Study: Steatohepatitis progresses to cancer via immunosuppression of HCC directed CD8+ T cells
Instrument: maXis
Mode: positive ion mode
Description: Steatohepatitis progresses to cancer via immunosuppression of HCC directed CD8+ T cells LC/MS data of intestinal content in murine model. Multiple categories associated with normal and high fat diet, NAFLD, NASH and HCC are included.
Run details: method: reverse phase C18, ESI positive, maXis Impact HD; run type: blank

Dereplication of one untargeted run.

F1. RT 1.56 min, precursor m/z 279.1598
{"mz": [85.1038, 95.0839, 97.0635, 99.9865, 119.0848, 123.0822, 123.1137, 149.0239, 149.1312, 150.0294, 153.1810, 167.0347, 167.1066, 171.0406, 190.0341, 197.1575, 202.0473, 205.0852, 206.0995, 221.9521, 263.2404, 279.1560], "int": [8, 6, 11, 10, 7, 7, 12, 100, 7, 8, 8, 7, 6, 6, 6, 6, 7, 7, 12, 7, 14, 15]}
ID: Likely formula C16H22O4 ([M+H]+, ion C16H23O4+). Likely class: Benzene and substituted derivatives. Estimated probability 0.94.
Peak assignments: 279.1560: precursor; 205.0852: C12H13O3+ (loss of C4H10O); 167.1066: C10H15O2+; 167.0347: C8H7O4+; 149.1312: C11H17+; 149.0239: C8H5O3+; 119.0848: C9H11+; 97.0635: C6H9O+; 95.0839: C7H11+
Candidates for C16H22O4 [M+H]+, with the chance of each: Dibutyl phthalate, CCCCOC(=O)c1ccccc1C(=O)OCCCC: 0.16; 2-O-butan-2-yl 1-O-butyl benzene-1,2-dicarboxylate, CCCCOC(=O)c1ccccc1C(=O)OC(C)CC: 0.06; Diisobutyl phthalate, CC(C)COC(=O)c1ccccc1C(=O)OCC(C)C: 0.03; Dibutyl terephthalate, CCCCOC(=O)c1ccc(C(=O)OCCCC)cc1: 0.03; none of these: 0.72

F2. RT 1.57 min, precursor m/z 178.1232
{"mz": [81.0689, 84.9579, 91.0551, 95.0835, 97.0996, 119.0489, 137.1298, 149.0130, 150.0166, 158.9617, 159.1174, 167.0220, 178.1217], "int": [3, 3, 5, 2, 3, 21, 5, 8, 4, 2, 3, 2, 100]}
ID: Ion formula C11H16NO+; adduct and structure open. Estimated probability 1.00.
Peak assignments: 178.1217: precursor; 119.0489: C8H7O+ (loss of C3H9N); 97.0996: C7H13+ (loss of C4H3NO); 91.0551: C7H7+ (loss of C4H9NO); 81.0689: C6H9+ (loss of C5H7NO)
Candidates for C11H16NO [M]+, with the chance of each: trimethyl(phenacyl)azanium, C[N+](C)(C)CC(=O)c1ccccc1: 0.16; trimethyl-(4-methylbenzoyl)azanium, Cc1ccc(C(=O)[N+](C)(C)C)cc1: 0.10; (2-formylphenyl)methyl-trimethylazanium, C[N+](C)(C)Cc1ccccc1C=O: 0.09; [(E)-2-(4-hydroxyphenyl)ethenyl]-trimethylazanium, C[N+](C)(C)C=Cc1ccc(O)cc1: 0.04; none of these: 0.61

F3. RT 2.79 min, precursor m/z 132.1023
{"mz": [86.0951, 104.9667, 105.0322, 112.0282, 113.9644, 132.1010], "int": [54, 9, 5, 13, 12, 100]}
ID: Likely formula C6H13NO2 ([M+H]+, ion C6H14NO2+). Likely class: Carboxylic acids and derivatives. Estimated probability 0.96.
Peak assignments: 132.1010: precursor; 86.0951: C5H12N+ (loss of CH2O2)
Candidates for C6H13NO2 [M+H]+, with the chance of each: Isoleucine, CCC(C)C(N)C(=O)O: 0.26; Leucine, CC(C)CC(N)C(=O)O: 0.05; none of these: 0.69

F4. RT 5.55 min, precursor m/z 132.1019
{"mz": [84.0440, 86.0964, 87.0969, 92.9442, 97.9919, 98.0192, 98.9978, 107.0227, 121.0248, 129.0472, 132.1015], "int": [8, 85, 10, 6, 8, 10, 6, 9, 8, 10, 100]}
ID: Likely formula C6H13NO2 ([M+H]+, ion C6H14NO2+). Likely class: Carboxylic acids and derivatives. Estimated probability 0.97.
Peak assignments: 132.1015: precursor; 86.0964: C5H12N+ (loss of CH2O2); 84.0440: C4H6NO+ (loss of C2H8O)
Candidates for C6H13NO2 [M+H]+, with the chance of each: Leucine, CC(C)CC(N)C(=O)O: 0.26; Isoleucine, CCC(C)C(N)C(=O)O: 0.05; none of these: 0.69

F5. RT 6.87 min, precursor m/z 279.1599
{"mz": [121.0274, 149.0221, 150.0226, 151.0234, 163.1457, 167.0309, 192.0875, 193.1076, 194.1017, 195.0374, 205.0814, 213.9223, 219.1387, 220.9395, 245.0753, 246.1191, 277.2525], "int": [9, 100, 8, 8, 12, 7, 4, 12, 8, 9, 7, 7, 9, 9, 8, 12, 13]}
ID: Ion formula C16H23O4+; adduct and structure open. Likely class: Benzene and substituted derivatives. Estimated probability 0.97.
Peak assignments: 219.1387: C14H19O2+ (loss of C2H4O2); 149.0221: C8H5O3+; 121.0274: C7H5O2+

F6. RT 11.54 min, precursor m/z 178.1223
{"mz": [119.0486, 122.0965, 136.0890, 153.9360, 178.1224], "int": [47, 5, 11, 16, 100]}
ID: Ion formula C11H16NO+; adduct and structure open. Estimated probability 0.95.
Peak assignments: 178.1224: precursor; 122.0965: C8H12N+ (loss of C3H4O); 119.0486: C8H7O+ (loss of C3H9N)

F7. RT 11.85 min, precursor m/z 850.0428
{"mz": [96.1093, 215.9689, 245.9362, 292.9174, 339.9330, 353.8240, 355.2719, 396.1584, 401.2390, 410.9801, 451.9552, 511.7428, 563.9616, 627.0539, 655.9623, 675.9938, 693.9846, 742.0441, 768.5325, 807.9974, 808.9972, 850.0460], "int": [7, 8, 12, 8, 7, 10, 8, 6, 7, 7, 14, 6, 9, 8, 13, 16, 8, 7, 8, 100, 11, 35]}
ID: Unknown.

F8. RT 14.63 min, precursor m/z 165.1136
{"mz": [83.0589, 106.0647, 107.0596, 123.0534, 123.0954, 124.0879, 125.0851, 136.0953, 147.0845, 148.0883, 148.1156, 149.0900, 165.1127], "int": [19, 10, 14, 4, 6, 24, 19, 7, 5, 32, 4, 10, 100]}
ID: Ion formula C8H13N4+; adduct and structure open. Estimated probability 1.00.
Peak assignments: 165.1127: precursor; 148.0883: C8H10N3+ (loss of NH3); 124.0879: C6H10N3+ (loss of C2H3N); 107.0596: C6H7N2+ (loss of C2H6N2); 106.0647: C7H8N+ (loss of CH5N3); 83.0589: C4H7N2+ (loss of C4H6N2)
